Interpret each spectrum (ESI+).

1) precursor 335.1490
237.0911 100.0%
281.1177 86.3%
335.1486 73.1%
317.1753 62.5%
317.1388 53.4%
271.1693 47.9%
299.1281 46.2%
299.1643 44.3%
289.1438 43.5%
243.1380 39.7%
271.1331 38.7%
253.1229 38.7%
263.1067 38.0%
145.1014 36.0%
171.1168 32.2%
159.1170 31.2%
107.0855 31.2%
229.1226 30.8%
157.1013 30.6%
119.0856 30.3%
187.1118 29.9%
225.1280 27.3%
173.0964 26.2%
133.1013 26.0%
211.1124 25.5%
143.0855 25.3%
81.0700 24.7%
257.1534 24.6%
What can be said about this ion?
The ion is C18H23O6+. (p = 0.99). Retention 6.4 min.
Peak formulas, by exact mass: 81.0700 C6H9+; 107.0855 C8H11+; 119.0856 C9H11+; 133.1013 C10H13+; 143.0855 C11H11+; 145.1014 C11H13+; 157.1013 C12H13+; 159.1170 C12H15+; 171.1168 C13H15+; 173.0964 C12H13O+; 187.1118 C13H15O+; 211.1124 C15H15O+; 225.1280 C16H17O+; 229.1226 C15H17O2+; 237.0911 C16H13O2+ (loss of C2H10O4); 243.1380 C16H19O2+ (loss of C2H4O4); 253.1229 C17H17O2+ (loss of CH6O4); 257.1534 C17H21O2+ (loss of CH2O4); 263.1067 C18H15O2+ (loss of H8O4); 271.1331 C17H19O3+ (loss of CH2O2 + H2O); 281.1177 C18H17O3+ (loss of 3 H2O); 289.1438 C17H21O4+ (loss of CH2O2); 299.1281 C18H19O4+ (loss of 2 H2O); 317.1388 C18H21O5+ (loss of H2O); 335.1486 C18H23O6+ (precursor)

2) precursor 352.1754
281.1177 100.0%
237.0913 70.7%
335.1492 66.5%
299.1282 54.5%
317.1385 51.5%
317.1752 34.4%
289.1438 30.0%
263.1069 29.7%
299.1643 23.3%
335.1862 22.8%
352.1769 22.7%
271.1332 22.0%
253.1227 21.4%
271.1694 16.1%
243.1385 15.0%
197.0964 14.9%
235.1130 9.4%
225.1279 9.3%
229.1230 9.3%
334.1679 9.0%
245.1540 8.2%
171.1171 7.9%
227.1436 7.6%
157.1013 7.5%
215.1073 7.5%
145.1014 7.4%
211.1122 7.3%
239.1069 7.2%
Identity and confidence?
The ion is C18H26NO6+. (p = 1.00). Retention 6.4 min.
Peak formulas, by exact mass: 145.1014 C11H13+; 157.1013 C12H13+; 171.1171 C13H15+; 211.1122 C15H15O+; 215.1073 C14H15O2+; 225.1279 C16H17O+; 227.1436 C16H19O+; 229.1230 C15H17O2+; 237.0913 C16H13O2+; 239.1069 C16H15O2+; 243.1385 C16H19O2+; 245.1540 C16H21O2+; 253.1227 C17H17O2+ (loss of CH9NO4); 263.1069 C18H15O2+ (loss of H11NO4); 271.1332 C17H19O3+ (loss of CH7NO3); 281.1177 C18H17O3+ (loss of H9NO3); 289.1438 C17H21O4+ (loss of CH5NO2); 299.1282 C18H19O4+ (loss of 2 H2O + NH3); 317.1385 C18H21O5+ (loss of H2O + NH3); 335.1492 C18H23O6+ (loss of NH3); 352.1769 C18H26NO6+ (precursor)

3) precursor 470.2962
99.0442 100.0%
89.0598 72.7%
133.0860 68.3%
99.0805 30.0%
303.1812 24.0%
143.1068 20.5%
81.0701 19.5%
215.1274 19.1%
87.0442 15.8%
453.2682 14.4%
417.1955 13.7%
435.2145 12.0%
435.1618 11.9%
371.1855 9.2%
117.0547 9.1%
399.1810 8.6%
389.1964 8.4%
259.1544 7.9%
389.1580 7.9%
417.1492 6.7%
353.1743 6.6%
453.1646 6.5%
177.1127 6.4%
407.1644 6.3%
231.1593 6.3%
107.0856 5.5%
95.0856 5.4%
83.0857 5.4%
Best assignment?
Likely formula C21H40O10 ([M+NH4]+, ion C21H44NO10+). (p = 0.91). Retention 6.4 min.
Peak formulas, by exact mass: 81.0701 C6H9+; 83.0857 C6H11+; 87.0442 C4H7O2+; 89.0598 C4H9O2+; 95.0856 C7H11+; 99.0442 C5H7O2+; 99.0805 C6H11O+; 107.0856 C8H11+; 117.0547 C5H9O3+; 133.0860 C6H13O3+; 143.1068 C8H15O2+; 177.1127 C8H17O4+; 215.1274 C11H19O4+; 231.1593 C12H23O4+

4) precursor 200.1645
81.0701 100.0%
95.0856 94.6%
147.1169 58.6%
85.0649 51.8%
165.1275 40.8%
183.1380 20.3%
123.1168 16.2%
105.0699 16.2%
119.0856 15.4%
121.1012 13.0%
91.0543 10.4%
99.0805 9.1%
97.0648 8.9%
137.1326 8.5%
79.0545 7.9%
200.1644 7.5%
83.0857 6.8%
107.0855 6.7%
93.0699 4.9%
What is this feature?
The ion is C11H22NO2+. (p = 0.96). Retention 6.5 min.
Peak formulas, by exact mass: 79.0545 C6H7+; 81.0701 C6H9+; 83.0857 C6H11+; 85.0649 C5H9O+; 91.0543 C7H7+; 93.0699 C7H9+; 95.0856 C7H11+; 97.0648 C6H9O+; 99.0805 C6H11O+; 105.0699 C8H9+ (loss of C3H13NO2); 107.0855 C8H11+ (loss of C3H11NO2); 119.0856 C9H11+ (loss of C2H11NO2); 121.1012 C9H13+ (loss of C2H9NO2); 123.1168 C9H15+ (loss of C2H7NO2); 137.1326 C10H17+ (loss of CH5NO2); 147.1169 C11H15+ (loss of 2 H2O + NH3); 165.1275 C11H17O+ (loss of H2O + NH3); 183.1380 C11H19O2+ (loss of NH3); 200.1644 C11H22NO2+ (precursor)

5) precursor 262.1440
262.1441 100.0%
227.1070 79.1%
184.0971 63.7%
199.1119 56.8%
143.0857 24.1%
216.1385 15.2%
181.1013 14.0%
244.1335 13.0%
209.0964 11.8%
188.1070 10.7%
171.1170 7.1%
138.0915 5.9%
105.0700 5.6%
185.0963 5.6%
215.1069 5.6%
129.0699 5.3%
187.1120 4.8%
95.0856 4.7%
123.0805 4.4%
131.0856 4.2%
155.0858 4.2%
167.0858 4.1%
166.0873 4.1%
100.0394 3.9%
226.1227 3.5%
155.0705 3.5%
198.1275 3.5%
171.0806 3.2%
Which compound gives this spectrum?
The ion is C15H20NO3+. (p = 1.00). Retention 6.5 min.
Peak formulas, by exact mass: 95.0856 C7H11+; 100.0394 C4H6NO2+; 105.0700 C8H9+; 123.0805 C8H11O+; 129.0699 C10H9+; 131.0856 C10H11+; 138.0915 C8H12NO+; 143.0857 C11H11+; 155.0705 C8H11O3+; 155.0858 C12H11+; 166.0873 C9H12NO2+ (loss of C6H8O); 167.0858 C13H11+ (loss of C2H9NO3); 171.0806 C12H11O+ (loss of C3H9NO2); 171.1170 C13H15+ (loss of C2H5NO3); 181.1013 C14H13+ (loss of CH7NO3); 184.0971 C9H14NO3+ (loss of C6H6); 185.0963 C13H13O+ (loss of C2H7NO2); 187.1120 C13H15O+ (loss of C2H5NO2); 188.1070 C12H14NO+ (loss of C3H6O2); 198.1275 C14H16N+ (loss of CH2O2 + H2O); 199.1119 C14H15O+ (loss of CH5NO2); 209.0964 C15H13O+ (loss of 2 H2O + NH3); 215.1069 C14H15O2+ (loss of CH5NO); 216.1385 C14H18NO+ (loss of CH2O2); 226.1227 C15H16NO+ (loss of 2 H2O); 227.1070 C15H15O2+ (loss of H2O + NH3); 244.1335 C15H18NO2+ (loss of H2O); 262.1441 C15H20NO3+ (precursor)

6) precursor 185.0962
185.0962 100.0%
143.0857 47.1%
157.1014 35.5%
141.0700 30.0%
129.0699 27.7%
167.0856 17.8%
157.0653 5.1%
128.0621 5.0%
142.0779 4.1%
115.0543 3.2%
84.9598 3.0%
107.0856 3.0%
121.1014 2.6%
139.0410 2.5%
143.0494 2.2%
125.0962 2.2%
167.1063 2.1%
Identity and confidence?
The ion is C13H13O+. (p = 1.00). Retention 6.5 min.
Peak formulas, by exact mass: 115.0543 C9H7+ (loss of C4H6O); 128.0621 C10H8+•; 129.0699 C10H9+ (loss of C3H4O); 141.0700 C11H9+ (loss of C2H4O); 143.0494 C10H7O+ (loss of C3H6); 143.0857 C11H11+ (loss of C2H2O); 157.0653 C11H9O+ (loss of C2H4); 157.1014 C12H13+ (loss of CO); 167.0856 C13H11+ (loss of H2O); 185.0962 C13H13O+ (precursor)

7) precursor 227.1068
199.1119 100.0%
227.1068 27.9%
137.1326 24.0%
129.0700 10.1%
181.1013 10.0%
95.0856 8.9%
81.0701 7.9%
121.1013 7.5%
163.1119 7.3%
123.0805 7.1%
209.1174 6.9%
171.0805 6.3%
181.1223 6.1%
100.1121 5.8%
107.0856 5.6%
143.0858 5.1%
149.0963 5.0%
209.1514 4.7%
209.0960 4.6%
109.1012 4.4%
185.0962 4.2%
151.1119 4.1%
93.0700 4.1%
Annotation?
The ion is C15H15O2+. (p = 1.00) Possibly an in-source product of scan 5. Retention 6.5 min.
Peak formulas, by exact mass: 81.0701 C6H9+; 93.0700 C7H9+; 95.0856 C7H11+; 107.0856 C8H11+; 123.0805 C8H11O+; 129.0700 C10H9+ (loss of C5H6O2); 143.0858 C11H11+ (loss of C4H4O2); 171.0805 C12H11O+ (loss of C3H4O); 181.1013 C14H13+ (loss of CH2O2); 185.0962 C13H13O+ (loss of C2H2O); 199.1119 C14H15O+ (loss of CO); 209.0960 C15H13O+ (loss of H2O); 227.1068 C15H15O2+ (precursor)

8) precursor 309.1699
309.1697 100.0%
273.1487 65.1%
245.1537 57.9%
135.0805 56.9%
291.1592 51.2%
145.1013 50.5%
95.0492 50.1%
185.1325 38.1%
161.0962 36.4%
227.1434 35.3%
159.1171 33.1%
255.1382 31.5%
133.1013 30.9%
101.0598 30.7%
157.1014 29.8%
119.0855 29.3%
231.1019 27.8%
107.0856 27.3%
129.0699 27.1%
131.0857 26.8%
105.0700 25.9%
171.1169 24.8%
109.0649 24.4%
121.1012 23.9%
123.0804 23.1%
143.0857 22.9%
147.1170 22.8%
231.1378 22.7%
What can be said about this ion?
Likely formula C17H24O5 ([M+H]+, ion C17H25O5+). (p = 0.89). Retention 6.5 min.
Peak formulas, by exact mass: 95.0492 C6H7O+; 101.0598 C5H9O2+; 105.0700 C8H9+; 107.0856 C8H11+; 109.0649 C7H9O+; 119.0855 C9H11+; 121.1012 C9H13+; 123.0804 C8H11O+; 129.0699 C10H9+; 131.0857 C10H11+; 133.1013 C10H13+; 135.0805 C9H11O+; 143.0857 C11H11+; 145.1013 C11H13+; 147.1170 C11H15+; 157.1014 C12H13+; 159.1171 C12H15+; 161.0962 C11H13O+; 171.1169 C13H15+; 185.1325 C14H17+; 227.1434 C16H19O+ (loss of CH6O4); 231.1019 C14H15O3+ (loss of C3H10O2); 231.1378 C15H19O2+ (loss of C2H6O3); 245.1537 C16H21O2+ (loss of CH2O2 + H2O); 255.1382 C17H19O2+ (loss of 3 H2O); 273.1487 C17H21O3+ (loss of 2 H2O); 291.1592 C17H23O4+ (loss of H2O); 309.1697 C17H25O5+ (precursor)

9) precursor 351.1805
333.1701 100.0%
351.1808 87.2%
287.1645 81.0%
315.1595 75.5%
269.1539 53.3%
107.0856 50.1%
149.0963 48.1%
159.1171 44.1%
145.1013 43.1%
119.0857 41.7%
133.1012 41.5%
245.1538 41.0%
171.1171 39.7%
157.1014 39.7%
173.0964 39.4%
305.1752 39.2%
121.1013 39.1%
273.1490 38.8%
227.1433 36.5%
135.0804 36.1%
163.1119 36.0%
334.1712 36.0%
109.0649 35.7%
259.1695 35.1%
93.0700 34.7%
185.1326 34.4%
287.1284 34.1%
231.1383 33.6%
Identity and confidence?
The ion is C19H27O6+. (p = 1.00). Retention 6.6 min.
Peak formulas, by exact mass: 93.0700 C7H9+; 107.0856 C8H11+; 109.0649 C7H9O+; 119.0857 C9H11+; 121.1013 C9H13+; 133.1012 C10H13+; 135.0804 C9H11O+; 145.1013 C11H13+; 149.0963 C10H13O+; 157.1014 C12H13+; 159.1171 C12H15+; 163.1119 C11H15O+; 171.1171 C13H15+; 173.0964 C12H13O+; 185.1326 C14H17+; 227.1433 C16H19O+; 231.1383 C15H19O2+; 245.1538 C16H21O2+; 259.1695 C17H23O2+ (loss of C2H4O4); 269.1539 C18H21O2+ (loss of CH6O4); 273.1490 C17H21O3+ (loss of C2H6O3); 287.1284 C17H19O4+ (loss of C2H8O2); 287.1645 C18H23O3+ (loss of CH2O2 + H2O); 305.1752 C18H25O4+ (loss of CH2O2); 315.1595 C19H23O4+ (loss of 2 H2O); 333.1701 C19H25O5+ (loss of H2O); 351.1808 C19H27O6+ (precursor)

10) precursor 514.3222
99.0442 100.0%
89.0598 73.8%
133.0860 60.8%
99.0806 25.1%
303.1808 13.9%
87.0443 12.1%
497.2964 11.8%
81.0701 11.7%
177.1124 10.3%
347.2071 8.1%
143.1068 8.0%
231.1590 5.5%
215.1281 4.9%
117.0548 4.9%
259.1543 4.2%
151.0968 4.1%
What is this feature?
Likely formula C23H44O11 ([M+NH4]+, ion C23H48NO11+). (p = 0.96). Retention 6.6 min.
Peak formulas, by exact mass: 81.0701 C6H9+; 87.0443 C4H7O2+; 89.0598 C4H9O2+; 99.0442 C5H7O2+; 99.0806 C6H11O+; 117.0548 C5H9O3+; 133.0860 C6H13O3+; 143.1068 C8H15O2+; 151.0968 C6H15O4+; 177.1124 C8H17O4+; 215.1281 C11H19O4+; 231.1590 C12H23O4+; 259.1543 C13H23O5+; 497.2964 C23H45O11+ (loss of NH3)

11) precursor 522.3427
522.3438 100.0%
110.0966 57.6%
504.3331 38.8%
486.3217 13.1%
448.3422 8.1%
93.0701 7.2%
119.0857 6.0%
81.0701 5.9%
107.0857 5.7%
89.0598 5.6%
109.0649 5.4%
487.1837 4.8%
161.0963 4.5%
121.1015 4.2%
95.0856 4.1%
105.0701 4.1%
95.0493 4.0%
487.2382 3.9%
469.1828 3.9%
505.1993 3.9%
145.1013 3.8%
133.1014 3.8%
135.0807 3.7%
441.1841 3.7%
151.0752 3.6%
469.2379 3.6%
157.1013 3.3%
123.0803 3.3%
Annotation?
The ion is C29H48NO7+. (p = 1.00). Retention 6.6 min.
Peak formulas, by exact mass: 81.0701 C6H9+; 93.0701 C7H9+; 95.0493 C6H7O+; 95.0856 C7H11+; 105.0701 C8H9+; 107.0857 C8H11+; 109.0649 C7H9O+; 110.0966 C7H12N+; 119.0857 C9H11+; 121.1015 C9H13+; 123.0803 C8H11O+; 133.1014 C10H13+; 135.0807 C9H11O+; 145.1013 C11H13+; 151.0752 C9H11O2+; 157.1013 C12H13+; 161.0963 C11H13O+; 448.3422 C27H46NO4+ (loss of C2H2O3); 486.3217 C29H44NO5+ (loss of 2 H2O); 504.3331 C29H46NO6+ (loss of H2O); 522.3438 C29H48NO7+ (precursor)

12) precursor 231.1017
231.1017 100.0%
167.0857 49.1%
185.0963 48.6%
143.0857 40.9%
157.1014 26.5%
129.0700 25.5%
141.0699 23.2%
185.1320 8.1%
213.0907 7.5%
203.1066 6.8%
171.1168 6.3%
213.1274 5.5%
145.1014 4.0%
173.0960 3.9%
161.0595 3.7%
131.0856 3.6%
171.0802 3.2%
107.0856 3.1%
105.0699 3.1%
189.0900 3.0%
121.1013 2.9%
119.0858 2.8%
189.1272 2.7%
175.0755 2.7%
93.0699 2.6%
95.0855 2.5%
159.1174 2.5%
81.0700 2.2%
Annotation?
The ion is C14H15O3+. (p = 1.00) Possibly an in-source product of scan 8. Retention 6.6 min.
Peak formulas, by exact mass: 81.0700 C6H9+; 93.0699 C7H9+; 95.0855 C7H11+; 105.0699 C8H9+; 107.0856 C8H11+; 119.0858 C9H11+; 129.0700 C10H9+; 131.0856 C10H11+; 141.0699 C11H9+ (loss of C3H6O3); 143.0857 C11H11+ (loss of C3H4O3); 145.1014 C11H13+ (loss of C3H2O3); 157.1014 C12H13+ (loss of C2H2O3); 159.1174 C12H15+ (loss of C2O3); 161.0595 C10H9O2+ (loss of C4H6O); 167.0857 C13H11+ (loss of CH2O2 + H2O); 171.0802 C12H11O+ (loss of C2H4O2); 173.0960 C12H13O+ (loss of C2H2O2); 175.0755 C11H11O2+ (loss of C3H4O); 185.0963 C13H13O+ (loss of CH2O2); 203.1066 C13H15O2+ (loss of CO); 213.0907 C14H13O2+ (loss of H2O); 231.1017 C14H15O3+ (precursor)

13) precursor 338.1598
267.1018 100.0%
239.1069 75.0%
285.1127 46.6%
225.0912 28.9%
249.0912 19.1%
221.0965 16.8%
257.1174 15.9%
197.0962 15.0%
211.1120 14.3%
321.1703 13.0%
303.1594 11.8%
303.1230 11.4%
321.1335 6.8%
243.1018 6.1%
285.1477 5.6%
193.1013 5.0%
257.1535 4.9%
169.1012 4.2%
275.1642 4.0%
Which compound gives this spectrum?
Likely formula C17H20O6 ([M+NH4]+, ion C17H24NO6+). (p = 0.98). Retention 6.6 min.
Peak formulas, by exact mass: 169.1012 C13H13+; 193.1013 C15H13+; 197.0962 C14H13O+; 211.1120 C15H15O+; 221.0965 C16H13O+; 225.0912 C15H13O2+; 239.1069 C16H15O2+ (loss of CH9NO4); 243.1018 C15H15O3+ (loss of C2H9NO3); 249.0912 C17H13O2+ (loss of H11NO4); 257.1174 C16H17O3+ (loss of CH7NO3); 267.1018 C17H15O3+ (loss of H9NO3); 285.1127 C17H17O4+ (loss of 2 H2O + NH3); 303.1230 C17H19O5+ (loss of H2O + NH3); 321.1335 C17H21O6+ (loss of NH3)

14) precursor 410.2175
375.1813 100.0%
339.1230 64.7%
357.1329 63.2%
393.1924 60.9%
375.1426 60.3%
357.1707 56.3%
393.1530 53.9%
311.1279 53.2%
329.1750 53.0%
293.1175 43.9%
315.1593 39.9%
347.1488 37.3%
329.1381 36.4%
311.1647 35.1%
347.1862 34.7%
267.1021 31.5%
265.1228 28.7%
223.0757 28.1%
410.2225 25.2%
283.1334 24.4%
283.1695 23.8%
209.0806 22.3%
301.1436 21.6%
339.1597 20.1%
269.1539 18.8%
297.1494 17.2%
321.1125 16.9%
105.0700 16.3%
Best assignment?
Likely formula C21H28O7 ([M+NH4]+, ion C21H32NO7+). (p = 0.98). Retention 6.6 min.
Peak formulas, by exact mass: 105.0700 C8H9+; 209.0806 C11H13O4+; 223.0757 C15H11O2+; 265.1228 C18H17O2+; 269.1539 C18H21O2+; 283.1334 C18H19O3+; 283.1695 C19H23O2+; 293.1175 C19H17O3+; 297.1494 C19H21O3+; 301.1436 C18H21O4+; 311.1279 C19H19O4+ (loss of C2H13NO3); 311.1647 C20H23O3+ (loss of CH9NO4); 315.1593 C19H23O4+ (loss of C2H9NO3); 329.1381 C19H21O5+ (loss of C2H11NO2); 329.1750 C20H25O4+ (loss of CH7NO3); 339.1597 C21H23O4+ (loss of H9NO3); 347.1488 C19H23O6+ (loss of C2H9NO); 347.1862 C20H27O5+ (loss of CH5NO2); 357.1707 C21H25O5+ (loss of 2 H2O + NH3); 375.1813 C21H27O6+ (loss of H2O + NH3); 410.2225 C21H32NO7+ (precursor)

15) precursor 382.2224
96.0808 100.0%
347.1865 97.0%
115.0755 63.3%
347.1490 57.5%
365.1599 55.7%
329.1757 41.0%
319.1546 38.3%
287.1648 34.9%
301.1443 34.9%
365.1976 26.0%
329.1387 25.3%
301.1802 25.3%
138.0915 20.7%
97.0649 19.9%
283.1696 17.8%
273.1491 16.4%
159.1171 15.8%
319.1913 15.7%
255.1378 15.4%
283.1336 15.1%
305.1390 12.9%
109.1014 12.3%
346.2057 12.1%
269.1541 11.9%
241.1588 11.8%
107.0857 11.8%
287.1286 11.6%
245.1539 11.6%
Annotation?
The ion is C20H32NO6+. (p = 1.00). Retention 6.6 min.
Peak formulas, by exact mass: 97.0649 C6H9O+; 107.0857 C8H11+; 109.1014 C8H13+; 115.0755 C6H11O2+; 159.1171 C12H15+; 241.1588 C17H21O+; 245.1539 C16H21O2+; 255.1378 C17H19O2+; 269.1541 C18H21O2+; 273.1491 C17H21O3+; 283.1336 C18H19O3+ (loss of C2H13NO3); 283.1696 C19H23O2+ (loss of CH9NO4); 287.1286 C17H19O4+ (loss of C3H13NO2); 287.1648 C18H23O3+ (loss of C2H9NO3); 301.1443 C18H21O4+ (loss of C2H11NO2); 301.1802 C19H25O3+ (loss of CH7NO3); 305.1390 C17H21O5+ (loss of C3H11NO); 319.1546 C18H23O5+ (loss of C2H9NO); 319.1913 C19H27O4+ (loss of CH5NO2); 329.1757 C20H25O4+ (loss of 2 H2O + NH3); 347.1865 C20H27O5+ (loss of H2O + NH3)

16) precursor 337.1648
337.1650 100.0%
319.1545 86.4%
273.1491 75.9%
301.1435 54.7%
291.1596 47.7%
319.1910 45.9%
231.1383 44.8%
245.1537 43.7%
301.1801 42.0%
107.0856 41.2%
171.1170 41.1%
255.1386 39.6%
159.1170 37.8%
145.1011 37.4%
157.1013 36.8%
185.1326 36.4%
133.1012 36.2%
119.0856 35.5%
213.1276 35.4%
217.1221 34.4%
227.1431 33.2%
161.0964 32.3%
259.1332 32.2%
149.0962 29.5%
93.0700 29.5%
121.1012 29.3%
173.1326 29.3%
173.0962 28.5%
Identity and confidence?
The ion is C18H25O6+. (p = 1.00). Retention 6.6 min.
Peak formulas, by exact mass: 93.0700 C7H9+; 107.0856 C8H11+; 119.0856 C9H11+; 121.1012 C9H13+; 133.1012 C10H13+; 145.1011 C11H13+; 149.0962 C10H13O+; 157.1013 C12H13+; 159.1170 C12H15+; 161.0964 C11H13O+; 171.1170 C13H15+; 173.0962 C12H13O+; 173.1326 C13H17+; 185.1326 C14H17+; 213.1276 C15H17O+; 217.1221 C14H17O2+; 227.1431 C16H19O+; 231.1383 C15H19O2+; 245.1537 C16H21O2+ (loss of C2H4O4); 255.1386 C17H19O2+ (loss of CH6O4); 259.1332 C16H19O3+ (loss of C2H6O3); 273.1491 C17H21O3+ (loss of CH2O2 + H2O); 291.1596 C17H23O4+ (loss of CH2O2); 301.1435 C18H21O4+ (loss of 2 H2O); 319.1545 C18H23O5+ (loss of H2O); 337.1650 C18H25O6+ (precursor)

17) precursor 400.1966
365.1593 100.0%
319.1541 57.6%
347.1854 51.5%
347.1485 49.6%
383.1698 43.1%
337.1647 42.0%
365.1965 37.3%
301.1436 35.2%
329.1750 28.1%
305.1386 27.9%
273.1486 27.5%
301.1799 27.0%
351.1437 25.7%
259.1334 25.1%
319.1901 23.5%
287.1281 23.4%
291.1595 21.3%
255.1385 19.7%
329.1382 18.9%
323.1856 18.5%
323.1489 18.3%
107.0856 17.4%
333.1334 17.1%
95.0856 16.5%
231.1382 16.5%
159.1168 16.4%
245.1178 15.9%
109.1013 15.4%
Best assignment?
Likely formula C19H26O8 ([M+NH4]+, ion C19H30NO8+). (p = 0.94). Retention 6.7 min.
Peak formulas, by exact mass: 95.0856 C7H11+; 107.0856 C8H11+; 109.1013 C8H13+; 159.1168 C12H15+; 231.1382 C15H19O2+; 255.1385 C17H19O2+; 259.1334 C16H19O3+; 273.1486 C17H21O3+; 287.1281 C17H19O4+; 291.1595 C17H23O4+; 301.1436 C18H21O4+ (loss of CH9NO4); 305.1386 C17H21O5+ (loss of C2H9NO3); 319.1541 C18H23O5+ (loss of CH7NO3); 323.1489 C17H23O6+ (loss of C2H7NO2); 323.1856 C18H27O5+ (loss of CH3NO3); 329.1382 C19H21O5+ (loss of H9NO3); 333.1334 C18H21O6+ (loss of CH9NO2); 337.1647 C18H25O6+ (loss of CH5NO2); 347.1485 C19H23O6+ (loss of 2 H2O + NH3); 351.1437 C18H23O7+ (loss of CH7NO); 365.1593 C19H25O7+ (loss of H2O + NH3); 383.1698 C19H27O8+ (loss of NH3)

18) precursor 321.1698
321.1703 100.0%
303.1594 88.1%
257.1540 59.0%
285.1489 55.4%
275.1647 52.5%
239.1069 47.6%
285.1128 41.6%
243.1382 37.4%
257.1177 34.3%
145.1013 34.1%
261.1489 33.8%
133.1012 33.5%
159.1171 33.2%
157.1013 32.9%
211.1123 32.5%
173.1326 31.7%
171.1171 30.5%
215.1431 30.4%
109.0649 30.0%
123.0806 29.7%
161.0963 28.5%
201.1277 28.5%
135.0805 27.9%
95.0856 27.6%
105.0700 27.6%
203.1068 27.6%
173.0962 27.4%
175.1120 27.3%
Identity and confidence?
The ion is C18H25O5+. (p = 1.00). Retention 6.7 min.
Peak formulas, by exact mass: 95.0856 C7H11+; 105.0700 C8H9+; 109.0649 C7H9O+; 123.0806 C8H11O+; 133.1012 C10H13+; 135.0805 C9H11O+; 145.1013 C11H13+; 157.1013 C12H13+; 159.1171 C12H15+; 161.0963 C11H13O+; 171.1171 C13H15+; 173.0962 C12H13O+; 173.1326 C13H17+; 175.1120 C12H15O+; 201.1277 C14H17O+; 203.1068 C13H15O2+; 211.1123 C15H15O+; 215.1431 C15H19O+; 239.1069 C16H15O2+ (loss of C2H10O3); 243.1382 C16H19O2+ (loss of C2H6O3); 257.1177 C16H17O3+ (loss of C2H8O2); 257.1540 C17H21O2+ (loss of CH2O2 + H2O); 261.1489 C16H21O3+ (loss of C2H4O2); 275.1647 C17H23O3+ (loss of CH2O2); 285.1489 C18H21O3+ (loss of 2 H2O); 303.1594 C18H23O4+ (loss of H2O); 321.1703 C18H25O5+ (precursor)

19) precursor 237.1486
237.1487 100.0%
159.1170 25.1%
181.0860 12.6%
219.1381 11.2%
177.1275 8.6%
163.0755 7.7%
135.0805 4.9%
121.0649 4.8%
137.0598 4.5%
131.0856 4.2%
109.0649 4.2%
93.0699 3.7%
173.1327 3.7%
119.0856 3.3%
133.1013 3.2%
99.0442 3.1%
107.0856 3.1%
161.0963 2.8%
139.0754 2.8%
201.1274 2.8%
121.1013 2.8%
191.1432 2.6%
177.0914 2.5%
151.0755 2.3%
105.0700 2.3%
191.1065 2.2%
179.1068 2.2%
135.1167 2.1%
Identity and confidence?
Likely formula C14H20O3 ([M+H]+, ion C14H21O3+). (p = 0.90). Retention 6.7 min.
Peak formulas, by exact mass: 93.0699 C7H9+; 99.0442 C5H7O2+; 105.0700 C8H9+; 107.0856 C8H11+; 109.0649 C7H9O+; 119.0856 C9H11+; 121.0649 C8H9O+; 121.1013 C9H13+; 131.0856 C10H11+; 133.1013 C10H13+; 135.0805 C9H11O+; 135.1167 C10H15+; 137.0598 C8H9O2+; 139.0754 C8H11O2+ (loss of C6H10O); 151.0755 C9H11O2+ (loss of C5H10O); 159.1170 C12H15+ (loss of C2H6O3); 161.0963 C11H13O+ (loss of C3H8O2); 163.0755 C10H11O2+ (loss of C4H10O); 173.1327 C13H17+ (loss of CH2O2 + H2O); 177.0914 C11H13O2+ (loss of C3H8O); 177.1275 C12H17O+ (loss of C2H4O2); 179.1068 C11H15O2+ (loss of C3H6O); 181.0860 C10H13O3+ (loss of C4H8); 191.1065 C12H15O2+ (loss of C2H6O); 191.1432 C13H19O+ (loss of CH2O2); 201.1274 C14H17O+ (loss of 2 H2O); 219.1381 C14H19O2+ (loss of H2O); 237.1487 C14H21O3+ (precursor)

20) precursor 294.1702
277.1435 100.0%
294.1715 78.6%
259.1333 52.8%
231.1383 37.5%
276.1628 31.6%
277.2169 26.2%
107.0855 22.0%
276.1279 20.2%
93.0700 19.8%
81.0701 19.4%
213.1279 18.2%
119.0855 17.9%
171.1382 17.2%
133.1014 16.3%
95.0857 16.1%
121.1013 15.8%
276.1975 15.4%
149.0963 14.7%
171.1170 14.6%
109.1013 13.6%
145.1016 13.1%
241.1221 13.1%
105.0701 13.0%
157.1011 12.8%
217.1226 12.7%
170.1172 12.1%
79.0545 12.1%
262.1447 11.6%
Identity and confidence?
The ion is C16H24NO4+. (p = 0.98). Retention 6.7 min.
Peak formulas, by exact mass: 79.0545 C6H7+; 81.0701 C6H9+; 93.0700 C7H9+; 95.0857 C7H11+; 105.0701 C8H9+; 107.0855 C8H11+; 109.1013 C8H13+; 119.0855 C9H11+; 121.1013 C9H13+; 133.1014 C10H13+; 145.1016 C11H13+; 149.0963 C10H13O+; 157.1011 C12H13+; 170.1172 C9H16NO2+; 171.1170 C13H15+; 171.1382 C10H19O2+; 213.1279 C15H17O+ (loss of CH7NO3); 217.1226 C14H17O2+ (loss of C2H7NO2); 231.1383 C15H19O2+ (loss of CH5NO2); 241.1221 C16H17O2+ (loss of 2 H2O + NH3); 259.1333 C16H19O3+ (loss of H2O + NH3); 262.1447 C15H20NO3+ (loss of CH4O); 277.1435 C16H21O4+ (loss of NH3); 294.1715 C16H24NO4+ (precursor)

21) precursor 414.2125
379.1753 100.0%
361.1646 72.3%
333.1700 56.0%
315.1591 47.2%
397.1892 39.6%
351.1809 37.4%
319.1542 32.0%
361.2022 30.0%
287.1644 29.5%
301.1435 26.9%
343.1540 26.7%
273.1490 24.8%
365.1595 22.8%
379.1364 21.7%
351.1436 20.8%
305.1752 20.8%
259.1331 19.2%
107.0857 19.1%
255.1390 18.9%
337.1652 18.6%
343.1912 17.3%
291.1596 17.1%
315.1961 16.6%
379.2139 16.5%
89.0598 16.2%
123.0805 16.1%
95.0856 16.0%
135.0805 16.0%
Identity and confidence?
Likely formula C20H28O8 ([M+NH4]+, ion C20H32NO8+). (p = 0.92). Retention 6.7 min.
Peak formulas, by exact mass: 89.0598 C4H9O2+; 95.0856 C7H11+; 107.0857 C8H11+; 123.0805 C8H11O+; 135.0805 C9H11O+; 255.1390 C17H19O2+; 273.1490 C17H21O3+; 287.1644 C18H23O3+; 291.1596 C17H23O4+; 301.1435 C18H21O4+; 305.1752 C18H25O4+; 315.1591 C19H23O4+ (loss of CH9NO4); 319.1542 C18H23O5+ (loss of C2H9NO3); 333.1700 C19H25O5+ (loss of CH7NO3); 337.1652 C18H25O6+ (loss of C2H7NO2); 343.1540 C20H23O5+ (loss of H9NO3); 351.1436 C18H23O7+ (loss of C2H9NO); 351.1809 C19H27O6+ (loss of CH5NO2); 361.1646 C20H25O6+ (loss of 2 H2O + NH3); 365.1595 C19H25O7+ (loss of CH7NO); 379.1753 C20H27O7+ (loss of H2O + NH3)

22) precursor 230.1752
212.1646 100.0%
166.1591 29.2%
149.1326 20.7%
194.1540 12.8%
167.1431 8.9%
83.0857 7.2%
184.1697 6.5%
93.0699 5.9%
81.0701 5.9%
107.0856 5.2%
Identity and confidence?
Likely formula C12H23NO3 ([M+H]+, ion C12H24NO3+). Likely class: Fatty Acyls. (p = 0.98). Retention 6.7 min.
Chance of each structure for C12H23NO3 [M+H]+: 0.21 12-amino-12-oxododecanoic acid, NC(=O)CCCCCCCCCCC(=O)O (in silico); 0.79 none of these
Peak formulas, by exact mass: 81.0701 C6H9+; 83.0857 C6H11+; 93.0699 C7H9+; 107.0856 C8H11+; 149.1326 C11H17+ (loss of CH7NO3); 166.1591 C11H20N+ (loss of CH2O2 + H2O); 167.1431 C11H19O+ (loss of CH5NO2); 184.1697 C11H22NO+ (loss of CH2O2); 194.1540 C12H20NO+ (loss of 2 H2O); 212.1646 C12H22NO2+ (loss of H2O)

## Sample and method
Source given for the study: environmental samples
Instrument: Q Exactive
Study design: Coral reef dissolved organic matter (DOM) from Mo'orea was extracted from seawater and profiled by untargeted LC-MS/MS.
Material: seawater DOM (PPL extract)
Method: Q Exactive LC-MS/MS, PPL extract
Setting: coral reef, Mo'orea
Project: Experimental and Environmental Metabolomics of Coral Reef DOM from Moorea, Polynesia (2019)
